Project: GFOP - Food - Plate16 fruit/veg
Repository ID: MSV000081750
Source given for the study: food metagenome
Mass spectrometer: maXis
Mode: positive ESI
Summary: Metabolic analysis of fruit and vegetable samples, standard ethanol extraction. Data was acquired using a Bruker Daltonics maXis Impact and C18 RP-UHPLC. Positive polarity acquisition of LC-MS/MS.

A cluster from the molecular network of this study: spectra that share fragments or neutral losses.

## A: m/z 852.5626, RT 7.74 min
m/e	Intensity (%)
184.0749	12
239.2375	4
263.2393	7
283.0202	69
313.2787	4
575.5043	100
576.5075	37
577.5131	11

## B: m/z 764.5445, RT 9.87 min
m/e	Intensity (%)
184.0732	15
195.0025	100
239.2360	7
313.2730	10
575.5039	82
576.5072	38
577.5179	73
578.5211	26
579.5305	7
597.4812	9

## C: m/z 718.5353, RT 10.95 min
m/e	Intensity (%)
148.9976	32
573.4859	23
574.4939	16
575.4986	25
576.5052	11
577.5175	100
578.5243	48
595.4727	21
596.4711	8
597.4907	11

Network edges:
A vs B: delta m/z 88.0181, +C3H4O3
B vs C: delta m/z 46.0092, +CH2O2

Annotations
A: Level 3: PI 34:2 | C43H79O13P | [M+NH4]+.
B: Level 3: PG 34:2 | C40H75O10P | [M+NH4]+.
C: PE 34:1, C39H76NO8P, [M+H]+; phosphatidylethanolamine by its class-specific fragments.
